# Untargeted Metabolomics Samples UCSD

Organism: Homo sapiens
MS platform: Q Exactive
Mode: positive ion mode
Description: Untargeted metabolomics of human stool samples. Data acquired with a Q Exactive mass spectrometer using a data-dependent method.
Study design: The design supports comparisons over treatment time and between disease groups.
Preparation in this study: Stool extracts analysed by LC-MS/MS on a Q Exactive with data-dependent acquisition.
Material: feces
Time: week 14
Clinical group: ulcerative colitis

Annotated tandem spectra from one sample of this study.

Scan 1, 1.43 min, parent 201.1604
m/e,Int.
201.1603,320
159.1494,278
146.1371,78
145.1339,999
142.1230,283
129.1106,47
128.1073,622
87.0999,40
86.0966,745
C10H20N2O2, [M+H]+, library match (level 2). SMILES CCC(=O)NCCCCCNC(C)=O No standard was run, so an isomer is possible.
Peaks: 201.1603: C10H21N2O2+ precursor | 159.1494: C8H19N2O+ loss of C2H2O | 145.1339: C7H17N2O+ loss of C3H4O | 142.1230: C8H16NO+ loss of C2H5NO | 128.1073: C7H14NO+ loss of C3H7NO | 86.0966: C5H12N+

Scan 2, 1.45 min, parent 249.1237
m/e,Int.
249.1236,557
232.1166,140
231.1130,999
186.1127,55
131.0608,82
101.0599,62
Best ion formula, uncertain: C13H17N2O3+.
Peaks: 249.1236: C13H17N2O3+ precursor | 231.1130: C13H15N2O2+ loss of H2O | 131.0608: C8H7N2+ | 101.0599: C5H9O2+

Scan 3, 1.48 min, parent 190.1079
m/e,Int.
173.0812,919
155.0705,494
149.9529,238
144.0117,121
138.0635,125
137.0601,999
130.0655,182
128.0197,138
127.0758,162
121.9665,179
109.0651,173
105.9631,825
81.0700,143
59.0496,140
Ion C8H16NO4+, likely [M+NH4]+ of C8H12O4; structure open.
Peaks: 173.0812: C8H13O4+ loss of NH3 | 155.0705: C8H11O3+ loss of H2O + NH3 | 137.0601: C8H9O2+ loss of 2 H2O + NH3 | 127.0758: C7H11O2+ loss of CH5NO2 | 109.0651: C7H9O+ loss of CH7NO3 | 81.0700: C6H9+ | 59.0496: C3H7O+

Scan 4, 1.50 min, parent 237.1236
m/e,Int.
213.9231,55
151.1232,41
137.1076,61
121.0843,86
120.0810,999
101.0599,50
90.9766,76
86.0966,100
Ion C12H17N2O3+, likely [M+H]+ of C12H16N2O3; structure open.
Peaks: 151.1232: C9H15N2+ loss of C3H2O3 | 137.1076: C8H13N2+ | 120.0810: C8H10N+ | 101.0599: C5H9O2+ | 86.0966: C5H12N+

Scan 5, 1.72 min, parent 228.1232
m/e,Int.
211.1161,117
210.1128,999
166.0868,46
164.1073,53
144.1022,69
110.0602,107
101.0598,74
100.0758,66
Ion C11H18NO4+, likely [M+H]+ of C11H17NO4; structure open.
Peaks: 210.1128: C11H16NO3+ loss of H2O | 166.0868: C9H12NO2+ loss of C2H6O2 | 164.1073: C10H14NO+ loss of CH2O2 + H2O | 144.1022: C7H14NO2+ loss of C4H4O2 | 110.0602: C6H8NO+ | 101.0598: C5H9O2+ | 100.0758: C5H10NO+

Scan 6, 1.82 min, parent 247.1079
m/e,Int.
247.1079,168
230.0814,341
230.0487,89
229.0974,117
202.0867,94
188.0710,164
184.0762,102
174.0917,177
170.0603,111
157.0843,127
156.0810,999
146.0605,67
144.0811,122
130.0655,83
Ion C13H15N2O3+, likely [M+H]+ of C13H14N2O3; structure open.
Peaks: 247.1079: C13H15N2O3+ precursor | 230.0814: C13H12NO3+ loss of NH3 | 229.0974: C13H13N2O2+ loss of H2O | 202.0867: C12H12NO2+ loss of CH3NO | 188.0710: C11H10NO2+ loss of C2H5NO | 184.0762: C12H10NO+ loss of CH5NO2 | 174.0917: C11H12NO+ loss of C2H3NO2 | 170.0603: C11H8NO+ loss of C2H7NO2 | 156.0810: C11H10N+ loss of C2H5NO3 | 146.0605: C9H8NO+ | 144.0811: C10H10N+ | 130.0655: C9H8N+
Candidates for C13H14N2O3 [M+H]+, with the chance of each: O=C(O)C1Cc2c([nH]c3ccccc23)C(CO)N1, p=0.43 | 2-amino-5-(1H-indol-3-yl)-4-oxopentanoic acid, NC(CC(=O)Cc1c[nH]c2ccccc12)C(=O)O, p=0.04 | not listed, p=0.53

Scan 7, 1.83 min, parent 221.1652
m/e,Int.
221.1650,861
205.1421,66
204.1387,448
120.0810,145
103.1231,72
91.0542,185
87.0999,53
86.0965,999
Ion C13H21N2O+, likely [M+H]+ of C13H20N2O; structure open.
Peaks: 221.1650: C13H21N2O+ precursor | 204.1387: C13H18NO+ loss of NH3 | 120.0810: C8H10N+ | 103.1231: C5H15N2+ | 91.0542: C7H7+ | 86.0965: C5H12N+
Candidates for C13H20N2O [M+H]+, with the chance of each: N-(5-aminopentyl)-2-phenylacetamide, NCCCCCNC(=O)Cc1ccccc1 (in silico), p=0.23 | not listed, p=0.77

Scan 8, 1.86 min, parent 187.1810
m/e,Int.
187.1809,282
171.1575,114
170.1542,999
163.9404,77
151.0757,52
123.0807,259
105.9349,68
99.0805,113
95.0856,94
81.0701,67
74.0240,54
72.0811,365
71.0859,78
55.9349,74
Ion C10H23N2O+, likely [M+H]+ of C10H22N2O; structure open.
Peaks: 187.1809: C10H23N2O+ precursor | 170.1542: C10H20NO+ loss of NH3 | 99.0805: C6H11O+ loss of C4H12N2 | 95.0856: C7H11+ loss of C3H12N2O | 81.0701: C6H9+ | 72.0811: C4H10N+ | 71.0859: C5H11+

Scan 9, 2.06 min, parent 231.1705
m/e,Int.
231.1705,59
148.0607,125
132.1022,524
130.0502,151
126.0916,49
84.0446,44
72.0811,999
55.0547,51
Ion C11H23N2O3+, likely [M+H]+ of C11H22N2O3; structure open.
Peaks: 231.1705: C11H23N2O3+ precursor | 132.1022: C6H14NO2+ loss of C5H9NO | 130.0502: C5H8NO3+ | 126.0916: C7H12NO+ | 84.0446: C4H6NO+ | 72.0811: C4H10N+ | 55.0547: C4H7+

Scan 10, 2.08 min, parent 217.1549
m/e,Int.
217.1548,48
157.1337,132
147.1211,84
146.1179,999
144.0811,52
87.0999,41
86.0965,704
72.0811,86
Ion C10H21N2O3+, likely [M+H]+ of C10H20N2O3; structure open. Class: Carboxylic acids and derivatives.
Peaks: 217.1548: C10H21N2O3+ precursor | 157.1337: C8H17N2O+ loss of C2H4O2 | 146.1179: C7H16NO2+ loss of C3H5NO | 86.0965: C5H12N+ | 72.0811: C4H10N+

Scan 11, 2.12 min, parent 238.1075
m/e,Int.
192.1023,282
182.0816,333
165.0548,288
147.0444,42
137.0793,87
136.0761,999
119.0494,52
C12H15NO4, [M+H]+, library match (level 2). SMILES CCC(=O)NC(Cc1ccc(O)cc1)C(=O)O Stereochemistry is not determined.
Peaks: 192.1023: C11H14NO2+ loss of CH2O2 | 182.0816: C9H12NO3+ loss of C3H4O | 165.0548: C9H9O3+ loss of C3H7NO | 147.0444: C9H7O2+ loss of C3H9NO2 | 136.0761: C8H10NO+ tyrosine immonium | 119.0494: C8H7O+

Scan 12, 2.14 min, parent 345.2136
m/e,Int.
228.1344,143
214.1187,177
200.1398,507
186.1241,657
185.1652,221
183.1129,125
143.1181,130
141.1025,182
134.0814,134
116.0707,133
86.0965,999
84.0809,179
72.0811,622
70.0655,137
Ion C15H29N4O5+, likely [M+H]+ of C15H28N4O5; structure open.
Peaks: 228.1344: C10H18N3O3+ | 214.1187: C9H16N3O3+ | 200.1398: C9H18N3O2+ | 186.1241: C8H16N3O2+ | 185.1652: C10H21N2O+ | 183.1129: C9H15N2O2+ | 143.1181: C7H15N2O+ | 141.1025: C7H13N2O+ | 134.0814: C5H12NO3+ | 116.0707: C5H10NO2+ | 86.0965: C5H12N+ | 84.0809: C5H10N+ | 72.0811: C4H10N+ | 70.0655: C4H8N+

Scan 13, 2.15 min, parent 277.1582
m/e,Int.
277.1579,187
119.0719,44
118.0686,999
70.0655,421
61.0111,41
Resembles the [M+H]+ spectrum of Met-Leu (CSCCC(N)C(=O)NC(CC(C)C)C(=O)O, m/z 263.1424); the precursor differs by +CH2. Ion C12H25N2O3S+, neutral C12H24N2O3S. Probably one more CH2 (methylated form or homolog); the site is not known.
Peaks: 277.1579: C12H25N2O3S+ precursor | 118.0686: C5H12NS+ | 70.0655: C4H8N+ | 61.0111: C2H5S+

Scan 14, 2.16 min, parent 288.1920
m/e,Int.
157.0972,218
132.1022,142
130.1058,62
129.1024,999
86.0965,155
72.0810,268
Ion C13H26N3O4+, likely [M+H]+ of C13H25N3O4; structure open.
Peaks: 157.0972: C7H13N2O2+ | 132.1022: C6H14NO2+ | 129.1024: C6H13N2O+ | 86.0965: C5H12N+ | 72.0810: C4H10N+
Candidates for C13H25N3O4 [M+H]+, with the chance of each: Gly-Val-Leu, CC(C)CC(NC(=O)C(NC(=O)CN)C(C)C)C(=O)O, p=0.32 | Gly-Val-Ile, CCC(C)C(NC(=O)C(NC(=O)CN)C(C)C)C(=O)O, p=0.07 | not listed, p=0.61

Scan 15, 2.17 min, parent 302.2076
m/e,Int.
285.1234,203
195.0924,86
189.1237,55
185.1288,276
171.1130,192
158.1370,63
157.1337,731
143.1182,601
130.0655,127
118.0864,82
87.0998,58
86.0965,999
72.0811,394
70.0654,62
Ion C14H28N3O4+, likely [M+H]+ of C14H27N3O4; structure open.
Peaks: 189.1237: C8H17N2O3+ | 185.1288: C9H17N2O2+ | 171.1130: C8H15N2O2+ | 157.1337: C8H17N2O+ | 143.1182: C7H15N2O+ | 130.0655: C9H8N+ | 118.0864: C5H12NO2+ | 86.0965: C5H12N+ | 72.0811: C4H10N+ | 70.0654: C4H8N+

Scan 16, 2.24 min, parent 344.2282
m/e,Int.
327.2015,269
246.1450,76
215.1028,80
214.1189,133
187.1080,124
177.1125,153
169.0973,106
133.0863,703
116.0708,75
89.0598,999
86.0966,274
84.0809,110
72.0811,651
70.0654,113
The ion is C14H34NO8+.
Peaks: 327.2015: C14H31O8+ loss of NH3 | 177.1125: C8H17O4+ | 133.0863: C6H13O3+ | 89.0598: C4H9O2+

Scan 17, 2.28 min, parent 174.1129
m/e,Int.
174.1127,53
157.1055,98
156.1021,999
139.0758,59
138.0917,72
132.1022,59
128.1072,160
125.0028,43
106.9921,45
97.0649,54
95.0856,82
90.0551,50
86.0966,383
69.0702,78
Ion C8H16NO3+, likely [M+H]+ of C8H15NO3; structure open.
Peaks: 174.1127: C8H16NO3+ precursor | 156.1021: C8H14NO2+ loss of H2O | 139.0758: C8H11O2+ loss of H2O + NH3 | 138.0917: C8H12NO+ loss of 2 H2O | 132.1022: C6H14NO2+ loss of C2H2O | 128.1072: C7H14NO+ loss of CH2O2 | 97.0649: C6H9O+ loss of C2H7NO2 | 95.0856: C7H11+ loss of CH5NO3 | 90.0551: C3H8NO2+ loss of C5H8O | 86.0966: C5H12N+ loss of C3H4O3 | 69.0702: C5H9+
Candidates for C8H15NO3 [M+H]+, with the chance of each: N-acetyl-l-leucine, CC(=O)NC(CC(C)C)C(=O)O, p=0.08 | acetyl (2S,3S)-2-amino-3-methylpentanoate, CCC(C)C(N)C(=O)OC(C)=O, p=0.04 | N-Acetyl-allo-isoleucine, CCC(C)C(NC(C)=O)C(=O)O, p=0.04 | N-acetyl-d-norleucine, CCCCC(NC(C)=O)C(=O)O, p=0.03 | not listed, p=0.81

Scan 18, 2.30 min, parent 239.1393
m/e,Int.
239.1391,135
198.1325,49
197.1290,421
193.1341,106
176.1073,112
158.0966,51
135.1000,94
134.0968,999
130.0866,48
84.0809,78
Ion C12H19N2O3+, likely [M+H]+ of C12H18N2O3; structure open.
Peaks: 239.1391: C12H19N2O3+ precursor | 197.1290: C10H17N2O2+ loss of C2H2O | 193.1341: C11H17N2O+ loss of CH2O2 | 176.1073: C11H14NO+ loss of CH5NO2 | 158.0966: C11H12N+ loss of CH7NO3 | 134.0968: C9H12N+ | 130.0866: C6H12NO2+ | 84.0809: C5H10N+
Candidates for C12H18N2O3 [M+H]+, with the chance of each: CC(=O)NC(CCCCn1cccc1)C(=O)O (in silico), p=0.13 | CC(=O)c1cccn1CCCCC(N)C(=O)O (in silico), p=0.06 | not listed, p=0.81

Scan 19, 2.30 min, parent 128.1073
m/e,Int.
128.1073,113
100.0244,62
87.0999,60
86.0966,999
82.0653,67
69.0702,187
The ion is C7H14NO+.
Peaks: 128.1073: C7H14NO+ precursor | 86.0966: C5H12N+ loss of C2H2O | 82.0653: C5H8N+ loss of C2H6O | 69.0702: C5H9+ loss of C2H5NO
Candidates for C7H13NO [M+H]+, with the chance of each: N-pent-4-enylacetamide, C=CCCCNC(C)=O, p=0.16 | N-[(E)-pent-2-en-2-yl]acetamide, CCC=C(C)NC(C)=O, p=0.03 | not listed, p=0.81

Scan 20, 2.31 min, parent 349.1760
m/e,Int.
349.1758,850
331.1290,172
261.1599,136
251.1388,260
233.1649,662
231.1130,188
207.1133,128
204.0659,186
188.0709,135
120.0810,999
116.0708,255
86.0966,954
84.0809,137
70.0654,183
Ion C18H25N2O5+, likely [M+H]+ of C18H24N2O5; structure open.
Peaks: 349.1758: C18H25N2O5+ precursor | 261.1599: C15H21N2O2+ loss of C3H4O3 | 251.1388: C13H19N2O3+ loss of C5H6O2 | 233.1649: C14H21N2O+ | 231.1130: C13H15N2O2+ | 207.1133: C11H15N2O2+ | 204.0659: C11H10NO3+ | 188.0709: C11H10NO2+ | 120.0810: C8H10N+ | 116.0708: C5H10NO2+ | 86.0966: C5H12N+ | 84.0809: C5H10N+ | 70.0654: C4H8N+

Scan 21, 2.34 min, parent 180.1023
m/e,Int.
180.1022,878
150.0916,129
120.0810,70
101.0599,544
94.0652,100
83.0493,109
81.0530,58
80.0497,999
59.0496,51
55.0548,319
The ion is C10H14NO2+.
Peaks: 180.1022: C10H14NO2+ precursor | 150.0916: C9H12NO+ loss of CH2O | 120.0810: C8H10N+ loss of C2H4O2 | 101.0599: C5H9O2+ loss of C5H5N | 94.0652: C6H8N+ loss of C4H6O2 | 83.0493: C5H7O+ loss of C5H7NO | 80.0497: C5H6N+ | 59.0496: C3H7O+ | 55.0548: C4H7+
Candidates for C10H14NO2 [M]+, with the chance of each: carboxybutylpyridinium, O=C(O)CCCC[n+]1ccccc1, p=0.23 | not listed, p=0.77

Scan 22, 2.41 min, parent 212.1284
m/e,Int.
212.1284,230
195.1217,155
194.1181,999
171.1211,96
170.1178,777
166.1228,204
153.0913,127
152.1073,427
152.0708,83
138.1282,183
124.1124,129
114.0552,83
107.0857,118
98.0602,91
Ion C11H18NO3+, likely [M+H]+ of C11H17NO3; structure open.
Peaks: 212.1284: C11H18NO3+ precursor | 194.1181: C11H16NO2+ loss of H2O | 170.1178: C9H16NO2+ loss of C2H2O | 166.1228: C10H16NO+ loss of CH2O2 | 153.0913: C9H13O2+ loss of C2H5NO | 152.1073: C9H14NO+ loss of C2H4O2 | 152.0708: C8H10NO2+ loss of C3H8O | 138.1282: C9H16N+ loss of C2H2O3 | 124.1124: C8H14N+ loss of C3H4O3 | 114.0552: C5H8NO2+ loss of C6H10O | 107.0857: C8H11+ | 98.0602: C5H8NO+
Candidates for C11H17NO3 [M+H]+, with the chance of each: 1,4-diacetyl-3-butylazetidin-2-one, CCCCC1C(=O)N(C(C)=O)C1C(C)=O, p=0.07 | 3-acetyl-5-butan-2-yl-5-methylpyrrolidine-2,4-dione, CCC(C)C1(C)NC(=O)C(C(C)=O)C1=O, p=0.05 | 1-acetyl-3,3-dimethyl-5-propan-2-ylpyrrolidine-2,4-dione, CC(=O)N1C(=O)C(C)(C)C(=O)C1C(C)C, p=0.04 | not listed, p=0.84

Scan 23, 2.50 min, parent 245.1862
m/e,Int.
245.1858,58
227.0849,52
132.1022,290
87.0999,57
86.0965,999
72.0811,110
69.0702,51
[M+H]+ of H-Leu-Ile-OH (C12H24N2O3); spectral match. CCC(C)C(NC(=O)C(N)CC(C)C)C(=O)O Regioisomers cannot be ruled out by MS2.
Peaks: 245.1858: C12H25N2O3+ precursor | 132.1022: C6H14NO2+ | 86.0965: C5H12N+ | 72.0811: C4H10N+ | 69.0702: C5H9+

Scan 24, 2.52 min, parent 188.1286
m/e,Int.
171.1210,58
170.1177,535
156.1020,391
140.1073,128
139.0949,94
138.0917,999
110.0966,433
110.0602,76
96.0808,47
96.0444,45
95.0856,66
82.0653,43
Ion C9H18NO3+, likely [M+H]+ of C9H17NO3; structure open.
Peaks: 170.1177: C9H16NO2+ loss of H2O | 156.1020: C8H14NO2+ loss of CH4O | 140.1073: C8H14NO+ loss of CH4O2 | 138.0917: C8H12NO+ loss of CH6O2 | 110.0966: C7H12N+ loss of C2H6O3 | 110.0602: C6H8NO+ loss of C3H10O2 | 96.0808: C6H10N+ loss of C3H8O3 | 96.0444: C5H6NO+ loss of C4H12O2 | 95.0856: C7H11+ loss of C2H7NO3 | 82.0653: C5H8N+

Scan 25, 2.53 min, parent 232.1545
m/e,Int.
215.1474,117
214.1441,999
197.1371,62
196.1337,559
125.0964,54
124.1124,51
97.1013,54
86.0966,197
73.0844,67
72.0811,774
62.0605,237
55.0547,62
The ion is C11H22NO4+.
Peaks: 214.1441: C11H20NO3+ loss of H2O | 196.1337: C11H18NO2+ loss of 2 H2O | 125.0964: C8H13O+ | 124.1124: C8H14N+ | 97.1013: C7H13+ | 86.0966: C5H12N+ | 72.0811: C4H10N+ | 62.0605: C2H8NO+ | 55.0547: C4H7+

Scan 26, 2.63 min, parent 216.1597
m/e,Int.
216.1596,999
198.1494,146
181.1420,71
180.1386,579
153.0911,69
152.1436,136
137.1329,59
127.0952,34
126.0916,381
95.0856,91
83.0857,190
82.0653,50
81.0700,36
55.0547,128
The ion is C11H22NO3+.
Peaks: 216.1596: C11H22NO3+ precursor | 198.1494: C11H20NO2+ loss of H2O | 180.1386: C11H18NO+ loss of 2 H2O | 153.0911: C9H13O2+ loss of C2H9NO | 152.1436: C10H18N+ loss of CH2O2 + H2O | 137.1329: C10H17+ loss of CH5NO3 | 126.0916: C7H12NO+ loss of C4H10O2 | 95.0856: C7H11+ | 83.0857: C6H11+ | 82.0653: C5H8N+ | 81.0700: C6H9+ | 55.0547: C4H7+

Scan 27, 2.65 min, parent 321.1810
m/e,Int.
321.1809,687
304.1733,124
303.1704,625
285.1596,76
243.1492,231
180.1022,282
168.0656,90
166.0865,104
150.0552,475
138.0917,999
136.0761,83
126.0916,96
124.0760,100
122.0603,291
Best ion formula, uncertain: C17H25N2O4+. Another ion of the same compound would help confirm this.
Peaks: 321.1809: C17H25N2O4+ precursor | 303.1704: C17H23N2O3+ loss of H2O | 285.1596: C17H21N2O2+ loss of 2 H2O | 243.1492: C15H19N2O+ loss of C2H6O3 | 180.1022: C10H14NO2+ | 168.0656: C8H10NO3+ | 166.0865: C9H12NO2+ | 150.0552: C8H8NO2+ | 138.0917: C8H12NO+ | 136.0761: C8H10NO+ | 126.0916: C7H12NO+ | 124.0760: C7H10NO+ | 122.0603: C7H8NO+

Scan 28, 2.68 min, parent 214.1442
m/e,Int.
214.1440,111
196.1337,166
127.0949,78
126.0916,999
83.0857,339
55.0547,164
The ion is C11H20NO3+.
Peaks: 214.1440: C11H20NO3+ precursor | 196.1337: C11H18NO2+ loss of H2O | 126.0916: C7H12NO+ loss of C4H8O2 | 83.0857: C6H11+ | 55.0547: C4H7+

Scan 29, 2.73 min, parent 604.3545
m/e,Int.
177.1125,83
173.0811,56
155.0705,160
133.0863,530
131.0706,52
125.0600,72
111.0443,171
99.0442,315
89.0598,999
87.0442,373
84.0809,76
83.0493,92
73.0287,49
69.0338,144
Ion C26H54NO14+, likely [M+NH4]+ of C26H50O14; structure open.
Peaks: 177.1125: C8H17O4+ | 173.0811: C8H13O4+ | 155.0705: C8H11O3+ | 133.0863: C6H13O3+ | 131.0706: C6H11O3+ | 125.0600: C7H9O2+ | 111.0443: C6H7O2+ | 99.0442: C5H7O2+ | 89.0598: C4H9O2+ | 87.0442: C4H7O2+ | 83.0493: C5H7O+ | 73.0287: C3H5O2+ | 69.0338: C4H5O+

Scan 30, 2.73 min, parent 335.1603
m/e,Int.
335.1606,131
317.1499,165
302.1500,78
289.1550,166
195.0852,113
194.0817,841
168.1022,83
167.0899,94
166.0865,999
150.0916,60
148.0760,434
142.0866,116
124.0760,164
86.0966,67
Ion C17H23N2O5+, likely [M+H]+ of C17H22N2O5; structure open.
Peaks: 335.1606: C17H23N2O5+ precursor | 317.1499: C17H21N2O4+ loss of H2O | 289.1550: C16H21N2O3+ loss of CH2O2 | 194.0817: C10H12NO3+ | 168.1022: C9H14NO2+ | 166.0865: C9H12NO2+ | 150.0916: C9H12NO+ | 148.0760: C9H10NO+ | 142.0866: C7H12NO2+ | 124.0760: C7H10NO+ | 86.0966: C5H12N+
